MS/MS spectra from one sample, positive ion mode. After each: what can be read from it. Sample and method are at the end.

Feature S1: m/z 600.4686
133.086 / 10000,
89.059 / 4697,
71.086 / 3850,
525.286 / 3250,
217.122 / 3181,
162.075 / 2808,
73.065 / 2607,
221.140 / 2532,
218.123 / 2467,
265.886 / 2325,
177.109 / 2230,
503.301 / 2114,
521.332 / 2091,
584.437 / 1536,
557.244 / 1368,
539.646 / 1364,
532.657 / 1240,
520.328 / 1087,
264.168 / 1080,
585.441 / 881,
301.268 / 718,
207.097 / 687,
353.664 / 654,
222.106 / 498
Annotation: Composition C30H66NO10+; not identified further. Elutes at 1.0 min.
Peaks: 584.437 = C29H62NO10+ (loss of CH4); 221.140 = C13H19NO2+•; 217.122 = C14H17O2+; 133.086 = C6H13O3+; 89.059 = C4H9O2+; 73.065 = C4H9O+; 71.086 = C5H11+

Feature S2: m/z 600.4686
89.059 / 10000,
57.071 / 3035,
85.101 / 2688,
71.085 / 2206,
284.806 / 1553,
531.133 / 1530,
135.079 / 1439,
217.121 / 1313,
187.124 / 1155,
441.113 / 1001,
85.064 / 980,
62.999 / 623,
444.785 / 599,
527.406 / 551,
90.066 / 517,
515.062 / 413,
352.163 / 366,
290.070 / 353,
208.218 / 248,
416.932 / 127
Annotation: [M+NH4]+ of C30H62O10: Polidocanol, CCCCCCCCCCCCOCCOCCOCCOCCOCCOCCOCCOCCOCCO, or an isomer much like it. Elutes at 1.0 min.
Peaks: 89.059 = C4H9O2+; 85.101 = C6H13+; 85.064 = C5H9O+; 71.085 = C5H11+
Chance of each structure for C30H62O10 [M+NH4]+: Polidocanol, CCCCCCCCCCCCOCCOCCOCCOCCOCCOCCOCCOCCOCCO 46%; CCCCCCCCOCCOCCOCCOCCOCCOCCOCCOCCOCCOCCCC 9%; CCCCCCCCCCCCC(O)COCCOCCOCCOCCOCCOCCOCCOCCO 3%; none of these 42%

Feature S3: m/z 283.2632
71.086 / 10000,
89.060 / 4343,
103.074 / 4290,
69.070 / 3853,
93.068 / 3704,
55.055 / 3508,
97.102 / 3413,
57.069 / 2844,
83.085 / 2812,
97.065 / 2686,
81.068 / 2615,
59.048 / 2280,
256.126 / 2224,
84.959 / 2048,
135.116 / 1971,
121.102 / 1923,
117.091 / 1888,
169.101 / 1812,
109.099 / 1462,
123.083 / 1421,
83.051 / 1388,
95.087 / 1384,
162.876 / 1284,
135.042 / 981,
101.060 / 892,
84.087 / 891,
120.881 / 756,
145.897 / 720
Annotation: Composition C18H35O2+; not identified further. Elutes at 1.0 min.
Peaks: 135.116 = C10H15+; 117.091 = C6H13O2+; 103.074 = C5H11O2+; 101.060 = C5H9O2+; 97.102 = C7H13+; 97.065 = C6H9O+; 83.085 = C6H11+; 71.086 = C5H11+; 69.070 = C5H9+; 57.069 = C4H9+; 55.055 = C4H7+

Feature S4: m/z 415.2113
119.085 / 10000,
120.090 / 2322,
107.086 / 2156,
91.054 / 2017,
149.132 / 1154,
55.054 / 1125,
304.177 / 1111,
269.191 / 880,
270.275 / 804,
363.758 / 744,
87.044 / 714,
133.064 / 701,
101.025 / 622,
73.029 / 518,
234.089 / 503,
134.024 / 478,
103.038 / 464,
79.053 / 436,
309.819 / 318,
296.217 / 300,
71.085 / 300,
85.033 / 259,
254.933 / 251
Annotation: Composition C24H31O6+; not identified further. Elutes at 1.1 min.
Peaks: 269.191 = C19H25O+; 149.132 = C11H17+; 119.085 = C9H11+; 107.086 = C8H11+; 103.038 = C4H7O3+; 91.054 = C7H7+; 87.044 = C4H7O2+; 79.053 = C6H7+; 55.054 = C4H7+
Chance of each structure for C24H30O6 [M+H]+: Dimethyldibenzylidene sorbitol, Cc1ccc(C2OC3COC(c4ccc(C)c(C)c4)OC3C(C(O)CO)O2)cc1C 11%; none of these 89%

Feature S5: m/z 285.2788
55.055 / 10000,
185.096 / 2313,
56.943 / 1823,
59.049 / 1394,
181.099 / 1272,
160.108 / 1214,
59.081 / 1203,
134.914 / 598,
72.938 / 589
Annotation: Composition C18H37O2+; not identified further. Elutes at 1.1 min.
Peaks: 59.049 = C3H7O+; 55.055 = C4H7+

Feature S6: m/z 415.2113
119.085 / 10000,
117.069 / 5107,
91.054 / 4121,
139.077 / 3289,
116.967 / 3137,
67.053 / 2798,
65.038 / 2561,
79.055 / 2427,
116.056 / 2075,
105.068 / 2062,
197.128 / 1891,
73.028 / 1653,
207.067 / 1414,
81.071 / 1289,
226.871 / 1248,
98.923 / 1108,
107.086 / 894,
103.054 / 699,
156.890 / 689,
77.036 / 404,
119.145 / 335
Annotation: Composition C24H31O6+; not identified further. Elutes at 1.2 min.
Peaks: 119.085 = C9H11+; 117.069 = C9H9+; 107.086 = C8H11+; 103.054 = C8H7+; 91.054 = C7H7+; 73.028 = C3H5O2+; 65.038 = C5H5+
Chance of each structure for C24H32O7 [M+H-H2O]+: Schizandrin, COc1cc2c(c(OC)c1OC)-c1c(cc(OC)c(OC)c1OC)CC(C)(O)C(C)C2 17%; none of these 83%

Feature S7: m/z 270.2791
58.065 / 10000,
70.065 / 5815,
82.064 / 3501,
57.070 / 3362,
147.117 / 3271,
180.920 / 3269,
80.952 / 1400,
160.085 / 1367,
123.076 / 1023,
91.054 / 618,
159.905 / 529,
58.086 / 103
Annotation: Composition C17H36NO+; not identified further. Elutes at 1.4 min.
Peaks: 82.064 = C5H8N+; 70.065 = C4H8N+; 58.065 = C3H8N+; 57.070 = C4H9+

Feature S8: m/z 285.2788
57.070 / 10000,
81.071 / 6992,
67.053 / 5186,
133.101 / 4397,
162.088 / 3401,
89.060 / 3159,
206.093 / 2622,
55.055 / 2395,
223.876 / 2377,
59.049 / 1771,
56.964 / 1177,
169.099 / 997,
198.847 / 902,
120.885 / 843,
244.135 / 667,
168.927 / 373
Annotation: [M+H]+ of C18H36O2: stearic acid, CCCCCCCCCCCCCCCCCC(=O)O, or an isomer much like it. Class: Fatty Acyls. Elutes at 1.4 min.
Peaks: 81.071 = C6H9+; 67.053 = C5H7+; 59.049 = C3H7O+; 57.070 = C4H9+; 55.055 = C4H7+
Chance of each structure for C18H36O2 [M+H]+: stearic acid, CCCCCCCCCCCCCCCCCC(=O)O 30%; none of these 70%

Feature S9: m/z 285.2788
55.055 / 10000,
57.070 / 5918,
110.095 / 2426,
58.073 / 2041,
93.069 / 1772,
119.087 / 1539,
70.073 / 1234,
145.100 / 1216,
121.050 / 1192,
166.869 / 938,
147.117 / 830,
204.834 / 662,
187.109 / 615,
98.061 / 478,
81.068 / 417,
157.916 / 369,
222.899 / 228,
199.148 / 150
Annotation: Composition C18H37O2+; not identified further. Elutes at 1.5 min.
Peaks: 93.069 = C7H9+; 57.070 = C4H9+; 55.055 = C4H7+
Chance of each structure for C18H36O2 [M+H]+: stearic acid, CCCCCCCCCCCCCCCCCC(=O)O 30%; Hexyl laurate, CCCCCCCCCCCC(=O)OCCCCCC 7%; ethyl hexadecanoate, CCCCCCCCCCCCCCCC(=O)OCC 5%; none of these 58%

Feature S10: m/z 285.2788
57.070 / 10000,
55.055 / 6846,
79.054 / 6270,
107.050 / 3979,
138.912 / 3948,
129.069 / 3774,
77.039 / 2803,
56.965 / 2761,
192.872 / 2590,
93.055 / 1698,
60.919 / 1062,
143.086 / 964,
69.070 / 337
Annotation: Composition C18H37O2+; not identified further. Elutes at 1.5 min.
Peaks: 79.054 = C6H7+; 57.070 = C4H9+; 55.055 = C4H7+
Chance of each structure for C18H36O2 [M+H]+: stearic acid, CCCCCCCCCCCCCCCCCC(=O)O 30%; Hexyl laurate, CCCCCCCCCCCC(=O)OCCCCCC 9%; ethyl hexadecanoate, CCCCCCCCCCCCCCCC(=O)OCC 6%; none of these 55%

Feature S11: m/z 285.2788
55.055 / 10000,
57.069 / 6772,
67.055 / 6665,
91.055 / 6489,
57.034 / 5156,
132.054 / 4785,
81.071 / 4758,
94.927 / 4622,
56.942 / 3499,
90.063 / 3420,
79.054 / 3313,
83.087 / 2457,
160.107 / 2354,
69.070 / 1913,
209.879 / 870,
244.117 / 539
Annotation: Composition C18H37O2+; not identified further. Elutes at 1.5 min.
Peaks: 81.071 = C6H9+; 79.054 = C6H7+; 69.070 = C5H9+; 67.055 = C5H7+; 57.069 = C4H9+; 57.034 = C3H5O+; 55.055 = C4H7+
Chance of each structure for C18H36O2 [M+H]+: stearic acid, CCCCCCCCCCCCCCCCCC(=O)O 17%; Methyl heptadecanoate, CCCCCCCCCCCCCCCCC(=O)OC 8%; none of these 75%

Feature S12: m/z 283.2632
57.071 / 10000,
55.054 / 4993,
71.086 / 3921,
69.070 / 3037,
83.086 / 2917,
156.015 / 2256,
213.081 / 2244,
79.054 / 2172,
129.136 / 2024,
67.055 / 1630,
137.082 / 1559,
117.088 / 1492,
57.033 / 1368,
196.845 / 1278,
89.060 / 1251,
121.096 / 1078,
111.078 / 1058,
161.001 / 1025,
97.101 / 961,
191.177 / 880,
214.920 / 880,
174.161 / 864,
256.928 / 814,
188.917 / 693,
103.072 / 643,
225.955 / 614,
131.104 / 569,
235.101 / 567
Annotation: Composition C18H35O2+; not identified further. Elutes at 1.6 min.
Peaks: 97.101 = C7H13+; 83.086 = C6H11+; 79.054 = C6H7+; 71.086 = C5H11+; 69.070 = C5H9+; 67.055 = C5H7+; 57.071 = C4H9+; 57.033 = C3H5O+; 55.054 = C4H7+

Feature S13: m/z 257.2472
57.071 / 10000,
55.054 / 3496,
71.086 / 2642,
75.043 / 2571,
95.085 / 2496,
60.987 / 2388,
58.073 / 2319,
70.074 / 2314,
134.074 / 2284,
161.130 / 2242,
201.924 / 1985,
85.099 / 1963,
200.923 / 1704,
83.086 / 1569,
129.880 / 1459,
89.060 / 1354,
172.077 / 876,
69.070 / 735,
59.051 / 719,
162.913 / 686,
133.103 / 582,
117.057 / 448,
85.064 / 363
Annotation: Composition C16H33O2+; not identified further. Elutes at 1.7 min.
Peaks: 95.085 = C7H11+; 83.086 = C6H11+; 71.086 = C5H11+; 69.070 = C5H9+; 57.071 = C4H9+; 55.054 = C4H7+
Chance of each structure for C16H32O2 [M+H]+: Palmitic acid, CCCCCCCCCCCCCCCC(=O)O 7%; CC(C)CCCCCCCC(C)CCCC(=O)O (in silico) 4%; none of these 89%

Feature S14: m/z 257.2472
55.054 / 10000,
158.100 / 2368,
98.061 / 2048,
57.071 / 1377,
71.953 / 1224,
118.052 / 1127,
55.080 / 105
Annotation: Composition C16H33O2+; not identified further. Elutes at 1.7 min.
Peaks: 55.054 = C4H7+
Chance of each structure for C16H32O2 [M+H]+: Palmitic acid, CCCCCCCCCCCCCCCC(=O)O 29%; hydroxyhexadecanal, O=CCCCCCCCCCCCCCCCO 4%; none of these 67%

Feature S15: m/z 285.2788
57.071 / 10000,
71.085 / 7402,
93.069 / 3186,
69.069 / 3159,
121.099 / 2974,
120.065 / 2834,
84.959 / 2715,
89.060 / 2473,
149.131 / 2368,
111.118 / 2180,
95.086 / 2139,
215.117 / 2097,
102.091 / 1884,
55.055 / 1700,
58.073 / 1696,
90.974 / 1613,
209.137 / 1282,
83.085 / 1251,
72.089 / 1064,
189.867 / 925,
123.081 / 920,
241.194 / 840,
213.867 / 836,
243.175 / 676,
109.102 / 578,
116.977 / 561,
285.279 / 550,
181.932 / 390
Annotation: Likely formula C18H36O2 ([M+H]+, ion C18H37O2+). Elutes at 1.8 min.
Peaks: 285.279 = C18H37O2+ precursor; 111.118 = C8H15+; 109.102 = C8H13+; 95.086 = C7H11+; 83.085 = C6H11+; 71.085 = C5H11+; 69.069 = C5H9+; 57.071 = C4H9+; 55.055 = C4H7+
Chance of each structure for C18H36O2 [M+H]+: stearic acid, CCCCCCCCCCCCCCCCCC(=O)O 32%; Palmityl acetate, CCCCCCCCCCCCCCCCOC(C)=O 3%; ethyl hexadecanoate, CCCCCCCCCCCCCCCC(=O)OCC 3%; none of these 62%

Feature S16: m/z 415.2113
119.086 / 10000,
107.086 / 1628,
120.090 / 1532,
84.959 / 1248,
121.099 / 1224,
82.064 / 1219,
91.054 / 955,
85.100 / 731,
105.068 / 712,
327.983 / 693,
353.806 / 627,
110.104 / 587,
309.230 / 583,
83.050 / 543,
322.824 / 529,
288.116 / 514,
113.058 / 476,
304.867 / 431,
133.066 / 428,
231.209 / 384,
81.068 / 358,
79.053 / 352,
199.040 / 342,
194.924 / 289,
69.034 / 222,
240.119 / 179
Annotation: Composition C24H31O6+; not identified further. Elutes at 1.8 min.
Peaks: 119.086 = C9H11+; 107.086 = C8H11+; 91.054 = C7H7+; 83.050 = C5H7O+
Chance of each structure: Gelomulide O, CC(=O)OC1CC(OC(C)=O)C2(C)C(CCC34OC3C3=C(C)C(=O)OC3CC42)C1(C)C as [M+H-H2O]+ 15%; Dimethyldibenzylidene sorbitol, Cc1ccc(C2OC3COC(c4ccc(C)c(C)c4)OC3C(C(O)CO)O2)cc1C as [M+H]+ 4%; none of these 81%

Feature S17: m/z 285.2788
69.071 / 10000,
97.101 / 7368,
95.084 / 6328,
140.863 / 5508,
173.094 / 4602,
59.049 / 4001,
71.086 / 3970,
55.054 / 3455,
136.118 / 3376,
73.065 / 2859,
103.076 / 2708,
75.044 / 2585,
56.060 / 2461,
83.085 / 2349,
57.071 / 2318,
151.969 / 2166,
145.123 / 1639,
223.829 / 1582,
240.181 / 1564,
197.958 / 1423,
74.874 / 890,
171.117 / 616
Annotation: Composition C18H37O2+; not identified further. Elutes at 1.8 min.
Peaks: 145.123 = C8H17O2+; 103.076 = C5H11O2+; 97.101 = C7H13+; 83.085 = C6H11+; 75.044 = C3H7O2+; 73.065 = C4H9O+; 71.086 = C5H11+; 69.071 = C5H9+; 59.049 = C3H7O+; 55.054 = C4H7+

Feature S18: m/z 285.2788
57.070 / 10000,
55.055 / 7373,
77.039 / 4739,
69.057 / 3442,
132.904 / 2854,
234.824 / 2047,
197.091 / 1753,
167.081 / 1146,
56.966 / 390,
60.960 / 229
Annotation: Likely formula C18H36O2 ([M+H]+, ion C18H37O2+). Elutes at 1.9 min.
Peaks: 57.070 = C4H9+; 55.055 = C4H7+
Chance of each structure for C18H36O2 [M+H]+: stearic acid, CCCCCCCCCCCCCCCCCC(=O)O 30%; propyl pentadecanoate, CCCCCCCCCCCCCCC(=O)OCCC 10%; Hexyl laurate, CCCCCCCCCCCC(=O)OCCCCCC 6%; none of these 54%

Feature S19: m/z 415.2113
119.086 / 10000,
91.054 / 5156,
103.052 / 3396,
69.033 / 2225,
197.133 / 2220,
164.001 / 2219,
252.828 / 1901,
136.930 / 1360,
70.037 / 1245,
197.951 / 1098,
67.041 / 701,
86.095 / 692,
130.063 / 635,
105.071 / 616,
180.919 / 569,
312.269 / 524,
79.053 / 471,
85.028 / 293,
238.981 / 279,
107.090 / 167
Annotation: Composition C24H31O6+; not identified further. Elutes at 1.9 min.
Peaks: 197.133 = C15H17+; 119.086 = C9H11+; 91.054 = C7H7+; 69.033 = C4H5O+
Chance of each structure: Schizandrin, COc1cc2c(c(OC)c1OC)-c1c(cc(OC)c(OC)c1OC)CC(C)(O)C(C)C2 as [M+H-H2O]+ 19%; CCc1ccc(C2OC3COC(c4ccc(CC)cc4)OC3C(C(O)CO)O2)cc1 as [M+H]+ 9%; none of these 72%

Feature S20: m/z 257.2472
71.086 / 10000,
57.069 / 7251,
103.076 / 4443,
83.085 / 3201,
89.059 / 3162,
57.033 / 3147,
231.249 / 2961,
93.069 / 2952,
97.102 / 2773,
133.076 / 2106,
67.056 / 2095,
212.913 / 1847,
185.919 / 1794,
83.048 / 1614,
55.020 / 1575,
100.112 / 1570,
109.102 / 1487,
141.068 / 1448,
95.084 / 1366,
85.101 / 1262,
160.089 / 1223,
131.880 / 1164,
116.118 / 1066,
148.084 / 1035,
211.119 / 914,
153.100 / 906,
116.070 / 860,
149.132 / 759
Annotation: Composition C16H33O2+; not identified further. Class: Fatty Acyls. Elutes at 1.9 min.
Peaks: 109.102 = C8H13+; 103.076 = C5H11O2+; 97.102 = C7H13+; 93.069 = C7H9+; 85.101 = C6H13+; 83.085 = C6H11+; 71.086 = C5H11+; 57.069 = C4H9+; 57.033 = C3H5O+
Chance of each structure for C16H32O2 [M+H]+: Palmitic acid, CCCCCCCCCCCCCCCC(=O)O 4%; Methyl pentadecanoate, CCCCCCCCCCCCCCC(=O)OC 3%; 9,13-dimethyltetradecanoic acid, CC(C)CCCC(C)CCCCCCCC(=O)O 3%; none of these 90%

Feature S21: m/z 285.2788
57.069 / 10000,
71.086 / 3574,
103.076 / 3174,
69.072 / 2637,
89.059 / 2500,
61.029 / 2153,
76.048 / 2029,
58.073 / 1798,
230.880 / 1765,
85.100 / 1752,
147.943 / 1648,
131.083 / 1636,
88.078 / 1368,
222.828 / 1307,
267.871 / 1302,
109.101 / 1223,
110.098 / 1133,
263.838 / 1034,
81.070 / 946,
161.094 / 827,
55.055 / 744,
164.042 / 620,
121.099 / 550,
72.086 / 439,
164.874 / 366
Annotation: Likely formula C18H36O2 ([M+H]+, ion C18H37O2+). Class: Fatty Acyls. Elutes at 1.9 min.
Peaks: 109.101 = C8H13+; 103.076 = C5H11O2+; 81.070 = C6H9+; 71.086 = C5H11+; 61.029 = C2H5O2+; 57.069 = C4H9+; 55.055 = C4H7+
Chance of each structure for C18H36O2 [M+H]+: stearic acid, CCCCCCCCCCCCCCCCCC(=O)O 32%; none of these 68%

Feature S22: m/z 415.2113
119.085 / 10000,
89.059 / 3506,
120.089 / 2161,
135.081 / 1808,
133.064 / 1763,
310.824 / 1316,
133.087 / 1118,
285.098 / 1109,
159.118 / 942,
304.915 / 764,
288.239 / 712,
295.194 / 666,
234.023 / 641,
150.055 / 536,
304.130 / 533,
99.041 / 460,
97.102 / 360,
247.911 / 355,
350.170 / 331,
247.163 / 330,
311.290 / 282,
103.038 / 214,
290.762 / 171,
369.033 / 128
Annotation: Composition C24H31O6+; not identified further. Elutes at 2.1 min.
Peaks: 159.118 = C12H15+; 135.081 = C9H11O+; 133.064 = C9H9O+; 119.085 = C9H11+
Chance of each structure for C24H30O6 [M+H]+: Dimethyldibenzylidene sorbitol, Cc1ccc(C2OC3COC(c4ccc(C)c(C)c4)OC3C(C(O)CO)O2)cc1C 4%; CCc1ccc(C2OC3COC(c4ccc(CC)cc4)OC3C(C(O)CO)O2)cc1 3%; Austinoneol, C=C1C2(C)CC3=C(C)C4(C=CC(=O)OC4(C)C)CCC3(C)C1(C(=O)OC)C(=O)C2O 3%; none of these 90%

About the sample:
Instrument: 6545 Q-TOF LC/MS
This injection: run type: blank; method: Agilent 6545 Q-TOF LC/MS
Dataset: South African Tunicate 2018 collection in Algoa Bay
Tags: tunicate, Didemnum, lissoclinum, Proteobacteria, Natural Product, South African
